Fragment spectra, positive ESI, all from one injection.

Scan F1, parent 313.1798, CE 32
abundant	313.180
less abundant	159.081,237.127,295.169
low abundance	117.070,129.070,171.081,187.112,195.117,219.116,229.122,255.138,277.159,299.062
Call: Ion formula C20H25O3+; adduct and structure open. RT = 10.2 min.
Fragment ions: 313.180 C20H25O3+ (precursor); 295.169 C20H23O2+ (loss of H2O); 277.159 C20H21O+ (loss of 2 H2O); 255.138 C17H19O2+ (loss of C3H6O); 237.127 C17H17O+ (loss of C3H8O2); 229.122 C15H17O2+ (loss of C5H8O); 219.116 C17H15+ (loss of C3H10O3); 195.117 C15H15+; 187.112 C13H15O+; 171.081 C12H11O+; 159.081 C11H11O+; 129.070 C10H9+; 117.070 C9H9+

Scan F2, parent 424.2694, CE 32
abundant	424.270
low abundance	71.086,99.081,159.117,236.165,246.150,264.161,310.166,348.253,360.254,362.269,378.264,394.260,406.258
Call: Ion formula C23H38NO6+; adduct and structure open. RT = 10.3 min.
Fragment ions: 424.270 C23H38NO6+ (precursor); 394.260 C22H36NO5+ (loss of CH2O); 378.264 C22H36NO4+ (loss of CH2O2); 362.269 C22H36NO3+ (loss of CH2O3); 360.254 C22H34NO3+ (loss of CH2O2 + H2O); 348.253 C21H34NO3+ (loss of C2H4O3); 310.166 C16H24NO5+; 246.150 C15H20NO2+; 236.165 C14H22NO2+; 159.117 C12H15+; 99.081 C6H11O+; 71.086 C5H11+

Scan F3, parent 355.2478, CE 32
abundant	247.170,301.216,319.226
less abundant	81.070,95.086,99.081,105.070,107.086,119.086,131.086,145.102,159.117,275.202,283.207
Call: Ion formula C20H35O5+; adduct and structure open. RT = 10.3 min.
Structure candidates for C20H34O5 [M+H]+, most likely first: CC1CCC2(CO)C(C(=O)O)=CCCC2C1(C)CCC(CO)CCO, p=0.06; dinoprost, CCCCCC(O)C=CC1C(O)CC(O)C1CC=CCCCC(=O)O, p=0.05; none of these, p=0.89
Fragment ions: 319.226 C20H31O3+ (loss of 2 H2O); 301.216 C20H29O2+ (loss of 3 H2O); 283.207 C20H27O+ (loss of H8O4); 159.117 C12H15+; 145.102 C11H13+; 131.086 C10H11+; 119.086 C9H11+; 107.086 C8H11+; 105.070 C8H9+; 99.081 C6H11O+; 95.086 C7H11+; 81.070 C6H9+

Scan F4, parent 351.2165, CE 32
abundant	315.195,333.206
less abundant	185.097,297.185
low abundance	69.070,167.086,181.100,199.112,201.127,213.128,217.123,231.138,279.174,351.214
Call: Ion C20H31O5+, likely [M+H]+ of C20H30O5; structure open. RT = 10.4 min.
Fragment ions: 351.214 C20H31O5+ (precursor); 333.206 C20H29O4+ (loss of H2O); 315.195 C20H27O3+ (loss of 2 H2O); 297.185 C20H25O2+ (loss of 3 H2O); 279.174 C20H23O+ (loss of H8O4); 231.138 C15H19O2+; 217.123 C14H17O2+; 201.127 C14H17O+; 185.097 C13H13O+; 167.086 C13H11+; 69.070 C5H9+

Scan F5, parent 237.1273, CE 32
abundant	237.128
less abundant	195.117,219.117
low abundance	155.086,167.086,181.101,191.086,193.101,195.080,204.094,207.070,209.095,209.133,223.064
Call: Ion formula C17H17O+; adduct and structure open. RT = 10.4 min.
Fragment ions: 237.128 C17H17O+ (precursor); 219.117 C17H15+ (loss of H2O); 209.133 C16H17+ (loss of CO); 204.094 C16H12+•; 195.117 C15H15+ (loss of C2H2O); 195.080 C14H11O+ (loss of C3H6); 193.101 C15H13+ (loss of C2H4O); 191.086 C15H11+ (loss of C2H6O); 181.101 C14H13+ (loss of C3H4O); 167.086 C13H11+ (loss of C4H6O); 155.086 C12H11+ (loss of C5H6O)

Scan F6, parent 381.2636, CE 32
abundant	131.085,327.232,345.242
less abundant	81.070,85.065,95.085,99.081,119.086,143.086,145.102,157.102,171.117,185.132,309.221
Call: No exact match. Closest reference: cholic acid, CC(CCC(=O)O)C1CCC2C3C(O)CC4CC(O)CCC4(C)C3CC(O)C12C ([M+H]+ 409.2949), shifted by -28.0313 (-C2H4). So [M+H]+ of C22H36O5. The link is tentative. RT = 10.5 min.
Fragment ions: 345.242 C22H33O3+ (loss of 2 H2O); 327.232 C22H31O2+ (loss of 3 H2O); 309.221 C22H29O+ (loss of H8O4); 185.132 C14H17+; 171.117 C13H15+; 157.102 C12H13+; 145.102 C11H13+; 143.086 C11H11+; 131.085 C10H11+; 119.086 C9H11+; 95.085 C7H11+; 81.070 C6H9+

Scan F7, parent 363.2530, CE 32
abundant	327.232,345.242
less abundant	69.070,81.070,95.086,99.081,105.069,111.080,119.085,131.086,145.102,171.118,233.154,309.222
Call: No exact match. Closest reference: Alfaxalone, CC(=O)C1CCC2C3CCC4CC(O)CCC4(C)C3C(=O)CC12C ([M+H]+ 333.2424), shifted by +30.0106 (+CH2O). Formula C22H34O4, [M+H]+. The link is tentative. RT = 10.5 min.
Fragment ions: 345.242 C22H33O3+ (loss of H2O); 327.232 C22H31O2+ (loss of 2 H2O); 309.222 C22H29O+ (loss of 3 H2O); 171.118 C13H15+; 145.102 C11H13+; 131.086 C10H11+; 119.085 C9H11+; 111.080 C7H11O+; 105.069 C8H9+; 99.081 C6H11O+; 95.086 C7H11+; 81.070 C6H9+; 69.070 C5H9+

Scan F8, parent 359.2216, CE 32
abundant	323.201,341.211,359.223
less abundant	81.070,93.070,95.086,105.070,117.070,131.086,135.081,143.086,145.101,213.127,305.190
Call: Ion formula C22H31O4+; adduct and structure open. RT = 10.6 min.
Fragment ions: 359.223 C22H31O4+ (precursor); 341.211 C22H29O3+ (loss of H2O); 323.201 C22H27O2+ (loss of 2 H2O); 305.190 C22H25O+ (loss of 3 H2O); 213.127 C15H17O+; 145.101 C11H13+; 143.086 C11H11+; 135.081 C9H11O+; 131.086 C10H11+; 117.070 C9H9+; 105.070 C8H9+; 95.086 C7H11+; 93.070 C7H9+; 81.070 C6H9+

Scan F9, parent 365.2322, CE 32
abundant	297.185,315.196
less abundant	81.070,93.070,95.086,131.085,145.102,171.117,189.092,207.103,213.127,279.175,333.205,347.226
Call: Ion formula C21H33O5+; adduct and structure open. RT = 10.6 min.
Fragment ions: 315.196 C20H27O3+ (loss of CH6O2); 297.185 C20H25O2+ (loss of CH8O3); 279.175 C20H23O+ (loss of CH10O4); 171.117 C13H15+; 145.102 C11H13+; 131.085 C10H11+; 95.086 C7H11+; 93.070 C7H9+; 81.070 C6H9+

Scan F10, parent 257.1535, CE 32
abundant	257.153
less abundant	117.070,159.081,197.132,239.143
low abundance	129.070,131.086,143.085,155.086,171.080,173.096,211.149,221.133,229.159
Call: Ion formula C17H21O2+; adduct and structure open. RT = 10.6 min.
Fragment ions: 257.153 C17H21O2+ (precursor); 239.143 C17H19O+ (loss of H2O); 229.159 C16H21O+ (loss of CO); 221.133 C17H17+ (loss of 2 H2O); 211.149 C16H19+ (loss of CH2O2); 197.132 C15H17+ (loss of C2H4O2); 173.096 C12H13O+ (loss of C5H8O); 171.080 C12H11O+ (loss of C5H10O); 159.081 C11H11O+ (loss of C6H10O); 155.086 C12H11+; 143.085 C11H11+; 131.086 C10H11+; 129.070 C10H9+; 117.070 C9H9+

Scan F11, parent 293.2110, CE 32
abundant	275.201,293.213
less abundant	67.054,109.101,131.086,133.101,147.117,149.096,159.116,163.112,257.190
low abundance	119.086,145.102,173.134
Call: Ion formula C18H29O3+; adduct and structure open. RT = 10.7 min.
Fragment ions: 293.213 C18H29O3+ (precursor); 275.201 C18H27O2+ (loss of H2O); 257.190 C18H25O+ (loss of 2 H2O); 163.112 C11H15O+; 159.116 C12H15+; 149.096 C10H13O+; 147.117 C11H15+; 145.102 C11H13+; 133.101 C10H13+; 131.086 C10H11+; 119.086 C9H11+; 109.101 C8H13+; 67.054 C5H7+

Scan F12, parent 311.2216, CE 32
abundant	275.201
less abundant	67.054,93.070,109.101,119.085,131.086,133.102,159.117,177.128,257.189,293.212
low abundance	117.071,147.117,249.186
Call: Ion formula C18H31O4+; adduct and structure open. RT = 10.7 min.
Fragment ions: 293.212 C18H29O3+ (loss of H2O); 275.201 C18H27O2+ (loss of 2 H2O); 257.189 C18H25O+ (loss of 3 H2O); 249.186 C16H25O2+ (loss of C2H6O2); 177.128 C12H17O+; 159.117 C12H15+; 147.117 C11H15+; 133.102 C10H13+; 131.086 C10H11+; 119.085 C9H11+; 117.071 C9H9+; 109.101 C8H13+; 93.070 C7H9+; 67.054 C5H7+

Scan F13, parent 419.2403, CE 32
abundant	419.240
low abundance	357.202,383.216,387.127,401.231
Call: Ion C22H36NaO6+, likely [M+Na]+ of C22H36O6; structure open. Class: Fatty Acyls. RT = 10.7 min.
Structure candidates for C22H36O6 [M+Na]+, most likely first: CCCCCC1(C=CC2C(O)CC(O)C2CC=CCCCC(=O)O)OCCO1, p=0.11; CC(O)CCC(C)(C)C(O)C=CC1C(O)CC(=O)C1CC=CCCCC(=O)O, p=0.06; 16,16-dimethyl-6-keto Prostaglandin E1, CCCCC(C)(C)C(O)C=CC1C(O)CC(=O)C1CC(=O)CCCCC(=O)O, p=0.05; CCCCCC(O)C=CC1C(O)CC(=O)C1CC=CCCCC(=O)OCCO (in silico), p=0.03; none of these, p=0.75
Fragment ions: 419.240 C22H36NaO6+ (precursor); 401.231 C22H34NaO5+ (loss of H2O)

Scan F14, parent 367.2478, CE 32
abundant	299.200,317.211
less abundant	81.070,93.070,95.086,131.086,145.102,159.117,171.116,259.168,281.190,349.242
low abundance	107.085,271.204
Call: Ion formula C21H35O5+; adduct and structure open. RT = 10.8 min.
Fragment ions: 317.211 C20H29O3+ (loss of CH6O2); 299.200 C20H27O2+ (loss of CH8O3); 281.190 C20H25O+ (loss of CH10O4); 159.117 C12H15+; 145.102 C11H13+; 131.086 C10H11+; 107.085 C8H11+; 95.086 C7H11+; 93.070 C7H9+; 81.070 C6H9+

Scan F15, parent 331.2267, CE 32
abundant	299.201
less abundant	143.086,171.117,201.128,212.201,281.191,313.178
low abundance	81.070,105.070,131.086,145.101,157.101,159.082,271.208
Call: Ion formula C21H31O3+; adduct and structure open. RT = 10.8 min.
Fragment ions: 299.201 C20H27O2+ (loss of CH4O); 201.128 C14H17O+; 171.117 C13H15+; 157.101 C12H13+; 145.101 C11H13+; 143.086 C11H11+; 131.086 C10H11+; 105.070 C8H9+; 81.070 C6H9+

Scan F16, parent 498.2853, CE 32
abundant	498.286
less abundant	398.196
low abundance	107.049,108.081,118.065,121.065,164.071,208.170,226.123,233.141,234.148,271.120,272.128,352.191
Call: Ion formula C29H40NO6+; adduct and structure open. Class: Carboxylic acids and derivatives. RT = 10.8 min.
Fragment ions: 498.286 C29H40NO6+ (precursor); 398.196 C23H28NO5+; 352.191 C22H26NO3+; 272.128 C16H18NO3+; 271.120 C16H17NO3+•; 234.148 C14H20NO2+; 233.141 C14H19NO2+•; 226.123 C15H16NO+; 208.170 C13H22NO+; 164.071 C9H10NO2+; 121.065 C8H9O+; 118.065 C8H8N+; 108.081 C7H10N+; 107.049 C7H7O+

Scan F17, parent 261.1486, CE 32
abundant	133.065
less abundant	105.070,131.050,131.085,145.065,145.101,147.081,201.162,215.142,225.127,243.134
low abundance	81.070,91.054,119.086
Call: Ion formula C16H21O3+; adduct and structure open. RT = 10.8 min.
Fragment ions: 225.127 C16H17O+ (loss of 2 H2O); 147.081 C10H11O+; 145.101 C11H13+; 145.065 C10H9O+; 133.065 C9H9O+; 131.085 C10H11+; 131.050 C9H7O+; 119.086 C9H11+; 105.070 C8H9+; 91.054 C7H7+; 81.070 C6H9+

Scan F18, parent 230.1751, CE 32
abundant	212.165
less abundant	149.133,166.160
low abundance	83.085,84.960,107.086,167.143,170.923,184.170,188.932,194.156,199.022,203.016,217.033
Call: Ion C12H24NO3+, likely [M+H]+ of C12H23NO3; structure open. RT = 10.9 min.
Structure candidates for C12H23NO3 [M+H]+, most likely first: 12-amino-12-oxododecanoic acid, NC(=O)CCCCCCCCCCC(=O)O (in silico), p=0.21; none of these, p=0.79
Fragment ions: 212.165 C12H22NO2+ (loss of H2O); 184.170 C11H22NO+ (loss of CH2O2); 167.143 C11H19O+ (loss of CH5NO2); 166.160 C11H20N+ (loss of CH2O2 + H2O); 149.133 C11H17+ (loss of CH7NO3); 107.086 C8H11+; 83.085 C6H11+

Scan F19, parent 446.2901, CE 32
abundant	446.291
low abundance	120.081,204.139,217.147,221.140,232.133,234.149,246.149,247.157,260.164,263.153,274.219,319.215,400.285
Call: Ion formula C26H40NO5+; adduct and structure open. RT = 10.9 min.
Fragment ions: 446.291 C26H40NO5+ (precursor); 400.285 C25H38NO3+ (loss of CH2O2); 319.215 C19H29NO3+•; 260.164 C16H22NO2+; 247.157 C15H21NO2+•; 246.149 C15H20NO2+; 234.149 C14H20NO2+; 232.133 C14H18NO2+; 217.147 C14H19NO+•; 204.139 C13H18NO+; 120.081 C8H10N+

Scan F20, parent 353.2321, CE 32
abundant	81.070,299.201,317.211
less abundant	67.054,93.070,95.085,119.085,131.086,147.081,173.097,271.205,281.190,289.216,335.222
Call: Ion formula C20H33O5+; adduct and structure open. RT = 10.9 min.
Structure candidates, most likely first: PGI2, CCCCCC(O)C=CC1C(O)CC2OC(=CCCCC(=O)O)CC21 as [M+H]+, p=0.07; PGF3alpha (LMFA03010138), CCC=CCC(O)C=CC1C(O)CC(O)C1CC=CCCCC(=O)O as [M+H]+, p=0.04; 20-hydroxy-PGF2alpha (LMFA03010029), O=C(O)CCCC=CCC1C(O)CC(O)C1C=CC(O)CCCCCO as [M+H-H2O]+, p=0.04; none of these, p=0.85
Fragment ions: 335.222 C20H31O4+ (loss of H2O); 317.211 C20H29O3+ (loss of 2 H2O); 299.201 C20H27O2+ (loss of 3 H2O); 289.216 C19H29O2+ (loss of CH2O2 + H2O); 281.190 C20H25O+ (loss of H8O4); 173.097 C12H13O+; 147.081 C10H11O+; 131.086 C10H11+; 119.085 C9H11+; 95.085 C7H11+; 93.070 C7H9+; 81.070 C6H9+; 67.054 C5H7+

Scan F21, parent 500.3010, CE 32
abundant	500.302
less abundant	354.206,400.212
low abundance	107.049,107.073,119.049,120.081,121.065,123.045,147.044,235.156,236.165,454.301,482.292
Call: Ion formula C29H42NO6+; adduct and structure open. Class: Carboxylic acids and derivatives. RT = 10.9 min.
Fragment ions: 500.302 C29H42NO6+ (precursor); 482.292 C29H40NO5+ (loss of H2O); 400.212 C23H30NO5+; 354.206 C22H28NO3+; 236.165 C14H22NO2+; 147.044 C9H7O2+; 123.045 C7H7O2+; 121.065 C8H9O+; 120.081 C8H10N+; 119.049 C8H7O+; 107.073 C7H9N+•; 107.049 C7H7O+

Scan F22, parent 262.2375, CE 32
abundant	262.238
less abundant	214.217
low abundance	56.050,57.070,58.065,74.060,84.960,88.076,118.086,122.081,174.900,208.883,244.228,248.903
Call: Ion formula C14H32NO3+; adduct and structure open. RT = 10.9 min.
Fragment ions: 262.238 C14H32NO3+ (precursor); 214.217 C13H28NO+ (loss of CH4O2); 122.081 C4H12NO3+; 118.086 C5H12NO2+; 88.076 C4H10NO+; 74.060 C3H8NO+; 58.065 C3H8N+; 57.070 C4H9+; 56.050 C3H6N+

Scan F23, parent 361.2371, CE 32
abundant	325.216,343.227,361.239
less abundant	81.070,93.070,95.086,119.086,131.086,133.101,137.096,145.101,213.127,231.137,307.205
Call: Ion formula C22H33O4+; adduct and structure open. RT = 10.9 min.
Fragment ions: 361.239 C22H33O4+ (precursor); 343.227 C22H31O3+ (loss of H2O); 325.216 C22H29O2+ (loss of 2 H2O); 307.205 C22H27O+ (loss of 3 H2O); 231.137 C15H19O2+; 213.127 C15H17O+; 145.101 C11H13+; 137.096 C9H13O+; 133.101 C10H13+; 131.086 C10H11+; 119.086 C9H11+; 95.086 C7H11+; 93.070 C7H9+; 81.070 C6H9+

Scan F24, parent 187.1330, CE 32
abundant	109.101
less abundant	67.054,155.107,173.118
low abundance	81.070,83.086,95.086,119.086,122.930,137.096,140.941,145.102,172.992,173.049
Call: Ion C10H19O3+, likely [M+H]+ of C10H18O3; structure open. RT = 10.9 min.
Structure candidates for C10H18O3 [M+H]+, most likely first: Methyl 9-oxononanoate, COC(=O)CCCCCCCC=O, p=0.17; none of these, p=0.83
Fragment ions: 173.118 C9H17O3+ (loss of CH2); 155.107 C9H15O2+ (loss of CH4O); 137.096 C9H13O+ (loss of CH6O2); 119.086 C9H11+ (loss of CH8O3); 109.101 C8H13+ (loss of C2H6O3); 95.086 C7H11+ (loss of C3H8O3); 83.086 C6H11+; 81.070 C6H9+; 67.054 C5H7+

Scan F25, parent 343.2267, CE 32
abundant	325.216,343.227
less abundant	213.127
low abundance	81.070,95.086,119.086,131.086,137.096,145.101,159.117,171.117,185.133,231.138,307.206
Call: Ion formula C22H31O3+; adduct and structure open. May be an in-source fragment of F23. RT = 11.0 min.
Fragment ions: 343.227 C22H31O3+ (precursor); 325.216 C22H29O2+ (loss of H2O); 307.206 C22H27O+ (loss of 2 H2O); 231.138 C15H19O2+; 213.127 C15H17O+; 185.133 C14H17+; 171.117 C13H15+; 159.117 C12H15+; 145.101 C11H13+; 137.096 C9H13O+; 131.086 C10H11+; 119.086 C9H11+; 95.086 C7H11+; 81.070 C6H9+

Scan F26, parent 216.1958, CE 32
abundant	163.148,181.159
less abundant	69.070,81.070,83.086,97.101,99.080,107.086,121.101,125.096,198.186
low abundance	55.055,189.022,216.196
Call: Ion formula C12H26NO2+; adduct and structure open. RT = 11.1 min.
Fragment ions: 216.196 C12H26NO2+ (precursor); 198.186 C12H24NO+ (loss of H2O); 181.159 C12H21O+ (loss of H2O + NH3); 163.148 C12H19+ (loss of 2 H2O + NH3); 121.101 C9H13+ (loss of C3H13NO2); 107.086 C8H11+; 99.080 C6H11O+; 97.101 C7H13+; 83.086 C6H11+; 81.070 C6H9+; 69.070 C5H9+; 55.055 C4H7+

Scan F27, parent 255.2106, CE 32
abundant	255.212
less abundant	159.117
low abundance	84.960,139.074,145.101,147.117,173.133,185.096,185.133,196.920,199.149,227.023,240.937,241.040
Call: Ion formula C19H27+; adduct and structure open. RT = 11.1 min.
Structure candidates for C19H30O2 [M+H-2H2O]+, most likely first: CC12CCC3C(CCC4CC(O)CCC43C)C1=CCC2O, p=0.12; none of these, p=0.88
Fragment ions: 255.212 C19H27+ (precursor); 199.149 C15H19+ (loss of C4H8); 185.133 C14H17+ (loss of C5H10); 173.133 C13H17+ (loss of C6H10); 159.117 C12H15+ (loss of C7H12); 147.117 C11H15+; 145.101 C11H13+

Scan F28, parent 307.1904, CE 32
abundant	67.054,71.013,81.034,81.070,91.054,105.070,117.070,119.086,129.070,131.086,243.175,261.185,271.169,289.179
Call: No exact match. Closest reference: Prostaglandin E2, CCCCCC(O)C=CC1C(O)CC(=O)C1CC=CCCCC(=O)O ([M+H-H2O]+ 335.2217), shifted by -28.0313 (-C2H4). Ion formula C18H27O4+. The formula is firmer than the structure. RT = 11.1 min.
Fragment ions: 289.179 C18H25O3+ (loss of H2O); 271.169 C18H23O2+ (loss of 2 H2O); 243.175 C17H23O+ (loss of CH2O2 + H2O); 131.086 C10H11+; 129.070 C10H9+; 119.086 C9H11+; 117.070 C9H9+; 105.070 C8H9+; 91.054 C7H7+; 81.070 C6H9+; 71.013 C3H3O2+; 67.054 C5H7+

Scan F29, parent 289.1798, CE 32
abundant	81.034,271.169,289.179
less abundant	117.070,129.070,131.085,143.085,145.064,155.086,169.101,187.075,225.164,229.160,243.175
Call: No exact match. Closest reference: Arbaprostil, CCCCCC(C)(O)C=CC1C(O)CC(=O)C1CC=CCCCC(=O)O ([M+H-2H2O]+ 331.2268), shifted by -42.0470 (-C3H6). That gives C18H25O3+. The link is tentative. Possibly an in-source product of F28. RT = 11.1 min.
Fragment ions: 289.179 C18H25O3+ (precursor); 271.169 C18H23O2+ (loss of H2O); 229.160 C16H21O+ (loss of C2H4O2); 225.164 C17H21+ (loss of CH2O2 + H2O); 169.101 C13H13+; 155.086 C12H11+; 145.064 C10H9O+; 143.085 C11H11+; 131.085 C10H11+; 129.070 C10H9+; 117.070 C9H9+; 81.034 C5H5O+

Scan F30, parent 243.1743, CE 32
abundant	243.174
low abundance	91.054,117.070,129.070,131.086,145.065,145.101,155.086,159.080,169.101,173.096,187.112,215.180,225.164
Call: Ion formula C17H23O+; adduct and structure open. RT = 11.2 min.
Fragment ions: 243.174 C17H23O+ (precursor); 225.164 C17H21+ (loss of H2O); 215.180 C16H23+ (loss of CO); 187.112 C13H15O+ (loss of C4H8); 173.096 C12H13O+ (loss of C5H10); 169.101 C13H13+ (loss of C4H10O); 159.080 C11H11O+ (loss of C6H12); 155.086 C12H11+ (loss of C5H12O); 145.101 C11H13+ (loss of C6H10O); 145.065 C10H9O+ (loss of C7H14); 131.086 C10H11+; 129.070 C10H9+; 117.070 C9H9+; 91.054 C7H7+

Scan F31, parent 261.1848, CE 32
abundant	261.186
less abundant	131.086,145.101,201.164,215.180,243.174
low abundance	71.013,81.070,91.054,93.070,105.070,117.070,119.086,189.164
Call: Ion formula C17H25O2+; adduct and structure open. May be an in-source fragment of F28. RT = 11.2 min.
Fragment ions: 261.186 C17H25O2+ (precursor); 243.174 C17H23O+ (loss of H2O); 215.180 C16H23+ (loss of CH2O2); 201.164 C15H21+ (loss of C2H4O2); 189.164 C14H21+ (loss of C3H4O2); 145.101 C11H13+; 131.086 C10H11+; 119.086 C9H11+; 117.070 C9H9+; 105.070 C8H9+; 93.070 C7H9+; 91.054 C7H7+; 81.070 C6H9+; 71.013 C3H3O2+

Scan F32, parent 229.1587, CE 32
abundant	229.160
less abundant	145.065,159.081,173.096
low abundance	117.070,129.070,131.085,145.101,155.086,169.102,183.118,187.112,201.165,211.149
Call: Ion formula C16H21O+; adduct and structure open. RT = 11.2 min.
Fragment ions: 229.160 C16H21O+ (precursor); 211.149 C16H19+ (loss of H2O); 187.112 C13H15O+ (loss of C3H6); 183.118 C14H15+ (loss of C2H6O); 173.096 C12H13O+ (loss of C4H8); 169.102 C13H13+ (loss of C3H8O); 159.081 C11H11O+ (loss of C5H10); 155.086 C12H11+ (loss of C4H10O); 145.101 C11H13+ (loss of C5H8O); 145.065 C10H9O+ (loss of C6H12); 131.085 C10H11+ (loss of C6H10O); 129.070 C10H9+; 117.070 C9H9+

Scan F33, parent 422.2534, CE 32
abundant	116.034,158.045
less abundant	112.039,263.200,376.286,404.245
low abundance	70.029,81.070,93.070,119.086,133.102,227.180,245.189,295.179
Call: Ion formula probably C23H36NO6+. RT = 11.2 min.
Fragment ions: 404.245 C23H34NO5+ (loss of H2O); 263.200 C17H27O2+; 227.180 C17H23+; 158.045 C6H8NO4+; 133.102 C10H13+; 119.086 C9H11+; 116.034 C4H6NO3+; 112.039 C5H6NO2+; 93.070 C7H9+; 81.070 C6H9+; 70.029 C3H4NO+

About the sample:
Acquired on: Thermo Q Exactive HF-X Orbitrap
Run type: pooled QC
This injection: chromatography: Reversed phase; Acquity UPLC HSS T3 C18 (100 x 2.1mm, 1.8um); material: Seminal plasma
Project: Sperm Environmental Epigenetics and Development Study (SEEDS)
